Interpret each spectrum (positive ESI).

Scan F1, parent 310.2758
strong (>30%): 79.054 [C6H7+] 81.069 [C6H9+] 91.054 [C7H7+] 93.070 [C7H9+] 95.086 [C7H11+] 105.071 [C8H9+] 107.086 [C8H11+] 109.101 [C8H13+] 119.086 [C9H11+] 135.117 [C10H15+]
Which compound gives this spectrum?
The ion is C19H36NO2+. Retention time: 6.3 min.

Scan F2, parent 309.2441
strong (>30%): 79.054 [C6H7+] 81.070 [C6H9+] 91.054 [C7H7+] 93.070 [C7H9+] 95.086 [C7H11+] 105.070 [C8H9+] 107.086 [C8H11+] 109.101 [C8H13+] 119.086 [C9H11+] 179.144 [C12H19O+]
Identity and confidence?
The ion is C19H33O3+. Retention time: 6.3 min.

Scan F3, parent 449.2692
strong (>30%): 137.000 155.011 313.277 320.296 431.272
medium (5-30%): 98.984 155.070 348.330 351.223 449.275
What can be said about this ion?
No confident match or formula. Retention time: 6.4 min.

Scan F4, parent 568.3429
strong (>30%): 184.074 [C5H15NO4P+]
medium (5-30%): 104.107 [C5H14NO+] 175.149 [C13H19+] 217.196 [C16H25+] 235.206 [C16H27O+] 245.227 [C18H29+] 253.218 [C16H29O2+] 263.238 [C18H31O+] 550.331 [C30H49NO6P+] 568.344 [C30H51NO7P+ (precursor)]
Which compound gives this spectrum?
LPC 22:6, C30H50NO7P, [M+H]+; lysophosphatidylcholine by its class-specific fragments. Double-bond position and branching are not determined. Retention time: 6.4 min.

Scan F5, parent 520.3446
strong (>30%): 104.107 [C5H14NO+] 184.075 [C5H15NO4P+]
medium (5-30%): 185.077 502.333 [C26H49NO6P+] 503.336 520.344 [C26H51NO7P+ (precursor)]
weak (<5%): 86.096 [C5H12N+] 105.111 125.000 [C2H6O4P+]
Annotation?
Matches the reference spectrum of LPC 18:2: C26H50NO7P, ion [M+H]+. Retention time: 6.4 min.

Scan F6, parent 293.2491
strong (>30%): 79.054 [C6H7+] 81.070 [C6H9+] 91.054 [C7H7+] 93.070 [C7H9+] 95.086 [C7H11+] 105.070 [C8H9+] 109.101 [C8H13+]
medium (5-30%): 77.039 [C6H5+] 121.102 [C9H13+] 131.086 [C10H11+]
Identity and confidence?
The ion is C19H33O2+. Likely class: Fatty Acyls. Retention time: 6.4 min.

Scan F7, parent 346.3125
strong (>30%): 346.312 [C23H40NO+ (precursor)]
medium (5-30%): 302.286 [C21H36N+]
weak (<5%): 92.048 93.056 106.065 [C7H8N+] 120.081 [C8H10N+] 137.084 [C8H11NO+•] 150.092 [C9H12NO+] 303.291 304.291
What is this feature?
The ion is C23H40NO+. Retention time: 6.5 min.

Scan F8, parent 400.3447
strong (>30%): 85.028 [C4H5O2+] 319.197 343.196 400.344 [C23H46NO4+ (precursor)]
medium (5-30%): 95.085 [C7H11+] 144.103 [C7H14NO2+] 303.219 320.201 341.269 [C20H37O4+] 344.202
Which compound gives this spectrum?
Fragments are those of a acylcarnitine. Mass fits CAR 16:0, C23H45NO4, as [M+H]+. Retention time: 6.5 min.

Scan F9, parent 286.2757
strong (>30%): 240.270 [C16H34N+] 256.265 [C16H34NO+] 268.263 [C17H34NO+]
medium (5-30%): 95.086 [C7H11+] 109.100 238.255 [C16H32N+] 241.275 257.268 269.268 286.275 [C17H36NO2+ (precursor)]
Best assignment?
Ion C17H36NO2+, likely [M+H]+ of C17H35NO2; structure open. Retention time: 6.6 min.
Possible structures for C17H35NO2 [M+H]+ (probability): 0.15 3-dehydro-15-methylhexadecasphinganine, CC(C)CCCCCCCCCCCC(=O)C(N)CO; 0.07 2-amino-1-hydroxyheptadecan-3-one, CCCCCCCCCCCCCCC(=O)C(N)CO; 0.78 something else

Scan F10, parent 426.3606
strong (>30%): 85.028 [C4H5O2+] 426.361 [C25H48NO4+ (precursor)]
medium (5-30%): 144.102 [C7H14NO2+] 149.096 [C10H13O+] 265.253 [C18H33O+] 369.212
weak (<5%): 135.116 149.133 [C11H17+] 247.246 370.219
Best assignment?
Fragments are those of a acylcarnitine. Mass fits CAR 18:1, C25H47NO4, as [M+H]+. Retention time: 6.6 min.

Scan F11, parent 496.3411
strong (>30%): 104.107 [C5H14NO+] 184.076 [C12H10NO+] 478.332
medium (5-30%): 86.096 [C5H12N+] 125.000 [C2H6O4P+] 184.113 185.077 313.276 [C19H37O3+] 479.336 496.343 [C24H51NO7P+ (precursor)]
Best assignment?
Level 3: C24H50NO7P | [M+H]+ | LPC 16:0 or isomer. Retention time: 6.7 min.

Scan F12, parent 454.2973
strong (>30%): 313.276 [C19H37O3+]
medium (5-30%): 155.011 [C3H8O5P+] 282.281 [C18H36NO+] 314.279
weak (<5%): 283.285 315.282 393.243
Best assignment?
lysophosphatidylethanolamine; LPE 16:0; C21H44NO7P; [M+H]+. Retention time: 6.8 min.

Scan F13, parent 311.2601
strong (>30%): 79.054 [C6H7+] 81.069 [C6H9+] 91.054 [C7H7+] 93.070 [C7H9+] 95.086 [C7H11+] 105.070 [C8H9+] 107.086 [C8H11+] 131.086 [C10H11+] 135.117 [C10H15+] 147.117 [C11H15+]
What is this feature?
The ion is C19H35O3+. Retention time: 6.8 min.

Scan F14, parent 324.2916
strong (>30%): 81.070 [C6H9+] 91.054 [C7H7+] 95.086 [C7H11+] 109.102 [C8H13+] 264.269 [C18H34N+] 310.311
medium (5-30%): 105.071 [C8H9+] 107.087 135.117 [C10H15+] 147.117 [C11H15+]
Which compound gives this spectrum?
The ion is C20H38NO2+. Retention time: 6.8 min.

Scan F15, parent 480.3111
strong (>30%): 104.107 [C5H14NO+] 125.000 [C2H6O4P+] 181.027 [C5H10O5P+] 184.074 [C5H15NO4P+] 240.100 [C8H19NO5P+] 339.292 [C21H39O3+]
medium (5-30%): 155.011 [C3H8O5P+] 166.063 [C5H13NO3P+] 193.086 [C11H13O3+] 340.294
Best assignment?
The ion is C23H47NO7P+. Retention time: 6.9 min.

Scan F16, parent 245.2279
strong (>30%): 79.054 [C6H7+] 91.054 [C7H7+] 93.070 [C7H9+] 95.085 [C7H11+] 105.070 [C8H9+] 119.085 [C9H11+] 133.102 [C10H13+]
medium (5-30%): 77.038 [C6H5+] 82.998 121.101 [C9H13+]
Best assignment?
The ion is C18H29+. Retention time: 7.0 min.

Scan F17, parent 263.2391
strong (>30%): 77.038 [C6H5+] 79.054 [C6H7+] 81.069 [C6H9+] 91.054 [C7H7+] 93.070 [C7H9+] 95.086 [C7H11+] 105.070 [C8H9+] 109.102 [C8H13+] 119.086 [C9H11+] 133.101 [C10H13+]
What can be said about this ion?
The ion is C18H31O+. Retention time: 7.0 min.

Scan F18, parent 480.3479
strong (>30%): 104.107 [C5H14NO+] 184.074 [C5H15NO4P+] 480.348 [C24H51NO6P+ (precursor)]
medium (5-30%): 86.096 [C5H12N+] 105.109 125.000 [C2H6O4P+] 166.064 [C5H13NO3P+] 181.027 [C5H10O5P+] 240.101 [C8H19NO5P+] 339.292 [C21H39O3+]
Annotation?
Ion C24H51NO6P+, likely [M+H]+ of C24H50NO6P; structure open. Retention time: 7.0 min.

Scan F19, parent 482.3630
strong (>30%): 104.107 [C5H14NO+] 184.074 [C5H15NO4P+] 482.366 [C24H53NO6P+ (precursor)]
medium (5-30%): 86.096 105.110 124.999 [C2H6O4P+] 181.026 [C5H10O5P+] 185.078 305.231 321.212
What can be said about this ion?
C24H52NO6P, [M+H]+: LPC O-16:0 or an isomer (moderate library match). Retention time: 7.0 min.

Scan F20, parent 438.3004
strong (>30%): 266.286 [C18H36N+] 284.297 [C18H38NO+]
medium (5-30%): 155.011 [C3H8O5P+] 175.045 267.289 285.301 303.220 319.199 321.212 420.291 [C21H43NO5P+]
What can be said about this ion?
Level 3: C21H44NO6P | [M+H]+ | LPE O-16:1 or isomer. Retention time: 7.0 min.

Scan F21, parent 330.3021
strong (>30%): 81.070 [C6H9+] 91.055 [C7H7+] 95.085 [C7H11+] 107.087 [C8H11+] 109.101 [C8H13+] 119.086 [C9H11+] 123.117 [C9H15+] 133.101 [C10H13+] 141.127 [C9H17O+] 245.228 [C18H29+]
Which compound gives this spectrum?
Ion C19H40NO3+, likely [M+H]+ of C19H39NO3; structure open. Retention time: 7.0 min.

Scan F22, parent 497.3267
strong (>30%): 98.984 [H4O4P+] 155.011 [C3H8O5P+]
medium (5-30%): 173.021 [C3H10O6P+] 229.049
weak (<5%): 156.014 184.074
Annotation?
Lipid LPG O-18:1 (C24H49O8P, [M+H]+); chains and positions are not fixed. Retention time: 7.2 min.

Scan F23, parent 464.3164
strong (>30%): 292.302 [C20H38N+] 310.312 [C20H40NO+] 446.307 [C23H45NO5P+]
medium (5-30%): 177.055 [C10H9O3+] 293.305 311.316 327.291 [C20H39O3+] 390.281 447.311 464.318 [C23H47NO6P+ (precursor)]
Best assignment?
Ion C23H47NO6P+, likely [M+H]+ of C23H46NO6P; structure open. Retention time: 7.2 min.
Possible structures for C23H46NO6P [M+H]+ (probability): 0.14 CCCCCC=CCC=CCCCCCCCCNCCOP(=O)(O)OCC(O)CO (in silico); 0.86 something else

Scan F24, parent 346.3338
strong (>30%): 292.302 [C20H38N+] 298.313 [C19H40NO+] 310.312 [C20H40NO+] 328.322 [C20H42NO2+] 346.332 [C20H44NO3+ (precursor)]
medium (5-30%): 95.086 [C7H11+] 135.116 280.300 [C19H38N+] 282.318 [C19H40N+] 311.313
Annotation?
Ion C20H44NO3+, likely [M+H]+ of C20H43NO3; structure open. Retention time: 7.2 min.

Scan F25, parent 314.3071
strong (>30%): 95.086 [C7H11+] 109.101 [C8H13+] 268.301 [C18H38N+] 284.296 [C18H38NO+] 285.301 296.299 314.304 [C19H40NO2+ (precursor)]
medium (5-30%): 81.070 [C6H9+] 83.085 [C6H11+] 213.045
Annotation?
The ion is C19H40NO2+. Retention time: 7.3 min.

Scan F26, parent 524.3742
strong (>30%): 104.107 [C5H14NO+] 184.075 [C5H15NO4P+]
medium (5-30%): 125.000 [C2H6O4P+] 185.077 506.363 [C26H53NO6P+] 507.367 524.374 [C26H55NO7P+ (precursor)]
weak (<5%): 86.096 [C5H12N+] 184.129 341.307 [C21H41O3+]
Identity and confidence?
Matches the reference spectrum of LPC 18:0: C26H54NO7P, ion [M+H]+. Retention time: 7.3 min.

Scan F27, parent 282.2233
strong (>30%): 134.097 [C9H12N+] 282.223 [C20H28N+ (precursor)]
medium (5-30%): 135.100 210.129 [C15H16N+] 211.137 266.285
weak (<5%): 95.086 106.065 109.101 267.288
Annotation?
The ion is C20H28N+. Retention time: 7.3 min.

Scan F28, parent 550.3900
strong (>30%): 104.107 [C5H14NO+] 184.074 [C5H15NO4P+]
medium (5-30%): 155.011 [C3H8O5P+] 185.078 369.339 [C23H45O3+] 532.379 [C28H55NO6P+] 550.389 [C28H57NO7P+ (precursor)]
weak (<5%): 449.304 533.382 534.393
Annotation?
LPC 20:1, C28H56NO7P, [M+H]+; lysophosphatidylcholine by its class-specific fragments. Retention time: 7.4 min.

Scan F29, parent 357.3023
strong (>30%): 93.070 [C7H9+] 95.086 [C7H11+] 107.086 [C8H11+] 109.101 [C8H13+] 121.102 [C9H13+] 135.117 [C10H15+] 149.133 [C11H17+] 247.242 [C18H31+]
medium (5-30%): 81.069 [C6H9+] 97.102 [C7H13+]
Which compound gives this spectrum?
Level 3: C21H40O4 | [M+H]+ | MG 18:1 or isomer. Retention time: 7.4 min.

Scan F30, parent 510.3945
strong (>30%): 104.107 [C5H14NO+]
medium (5-30%): 124.999 184.073 [C5H15NO4P+] 510.394 [C26H57NO6P+ (precursor)]
weak (<5%): 86.096 105.111 181.026 [C5H10O5P+] 333.267 492.385 [C26H55NO5P+]
Identity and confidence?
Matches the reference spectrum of LPC O-18:0: C26H56NO6P, ion [M+H]+. Retention time: 7.6 min.

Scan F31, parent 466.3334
strong (>30%): 294.317 [C20H40N+] 312.328 [C20H42NO+]
medium (5-30%): 295.320 313.331 392.296 [C20H43NO4P+] 448.321 [C23H47NO5P+] 466.333 [C23H49NO6P+ (precursor)]
weak (<5%): 155.010 296.325 449.324
Best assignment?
Ion C23H49NO6P+, likely [M+H]+ of C23H48NO6P; structure open. Likely class: Glycerophospholipids. Retention time: 7.6 min.
Possible structures for C23H48NO6P [M+H]+ (probability): 0.09 CCCCCCCCC=CCCCCCCCCNCCOP(=O)(O)OCC(O)CO (in silico); 0.91 something else

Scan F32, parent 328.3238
strong (>30%): 95.086 [C7H11+] 310.312 [C20H40NO+] 311.295 [C20H39O2+]
medium (5-30%): 81.070 [C6H9+] 105.070 [C8H9+] 109.102 [C8H13+] 119.086 [C9H11+] 123.118 [C9H15+] 298.313 [C19H40NO+] 312.300
Best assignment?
Best ion formula, uncertain: C20H42NO2+. Retention time: 7.7 min.
Possible structures for C20H41NO2 [M+H]+ (probability): 0.10 NAE 18:0, CCCCCCCCCCCCCCCCCC(=O)NCCO; 0.90 something else

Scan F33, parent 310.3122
strong (>30%): 72.044 [C3H6NO+] 79.054 [C6H7+] 81.069 [C6H9+] 91.055 [C7H7+] 95.086 [C7H11+] 105.070 [C8H9+] 109.102 [C8H13+] 121.102 [C9H13+] 128.108 [C7H14NO+] 310.313 [C20H40NO+ (precursor)]
Annotation?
The ion is C20H40NO+. Another ion of the same compound would help confirm this. Retention time: 7.7 min.

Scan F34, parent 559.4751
strong (>30%): 177.056 [C10H9O3+]
medium (5-30%): 145.029 [C9H5O2+] 178.059 559.475 [C36H63O4+ (precursor)]
weak (<5%): 117.034 146.032
Identity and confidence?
The ion is C36H63O4+. Retention time: 7.8 min.

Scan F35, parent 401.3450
strong (>30%): 401.344 [C27H45O2+ (precursor)]
medium (5-30%): 95.085 [C7H11+] 145.101 [C11H13+] 147.118 [C11H15+] 157.102 [C12H13+] 159.117 [C12H15+] 175.113 [C12H15O+] 365.323 [C27H41+] 383.333 [C27H43O+] 384.336
Best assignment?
Ion C27H45O2+, likely [M+H]+ of C27H44O2; structure open. Likely class: Steroids and steroid derivatives. Retention time: 7.9 min.
Possible structures for C27H44O2 [M+H]+ (probability): 0.30 7-Oxocholesterol, CC(C)CCCC(C)C1CCC2C3C(=O)C=C4CC(O)CCC4(C)C3CCC12C; 0.05 CC(C)CCCC(C)C1CCC2C3C(C=O)=C4CC(O)CCC4(C)C3CCC12C; 0.05 alfacalcidol, C=C1C(=CC=C2CCCC3(C)C2CCC3C(C)CCCC(C)C)CC(O)CC1O; 0.60 something else

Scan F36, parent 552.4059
strong (>30%): 104.107 [C5H14NO+] 184.074 [C5H15NO4P+]
medium (5-30%): 185.078 534.396 [C28H57NO6P+] 535.400 552.406 [C28H59NO7P+ (precursor)]
weak (<5%): 86.096 125.001 369.337 395.285
Identity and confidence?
LPC 20:0, C28H58NO7P, [M+H]+; lysophosphatidylcholine by its class-specific fragments. The spectrum gives chain length, not branching or attachment site. Retention time: 7.9 min.

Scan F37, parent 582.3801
strong (>30%): 397.370 [C25H49O3+] 398.374
medium (5-30%): 155.011 [C3H8O5P+] 399.377 410.366 [C25H48NO3+] 477.337 [C25H50O6P+]
weak (<5%): 98.984 106.050 411.368 478.343
What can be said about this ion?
The ion is C28H57NO9P+. Retention time: 7.9 min.

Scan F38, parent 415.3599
strong (>30%): 415.360 [C28H47O2+ (precursor)]
medium (5-30%): 109.102 [C8H13+] 137.060 [C8H9O2+] 145.102 [C11H13+] 157.102 [C12H13+] 159.117 [C12H15+] 175.113 [C12H15O+] 379.340 [C28H43+] 397.350 [C28H45O+] 398.351
What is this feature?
Ion C28H47O2+, likely [M+H]+ of C28H46O2; structure open. Retention time: 8.1 min.
Possible structures for C28H46O2 [M+H]+ (probability): 0.17 CC(C)C(C)CCC(C)C1CCC2C3C(C=O)=C4CC(O)CCC4(C)C3CCC12C; 0.12 7-Ketocampesterol, CC(C)C(C)CCC(C)C1CCC2C3C(=O)C=C4CC(O)CCC4(C)C3CCC12C; 0.03 CCC(CCCC1CCC2C3C(=O)C=C4CC(O)CCC4(C)C3CCC12C)C(C)C; 0.68 something else
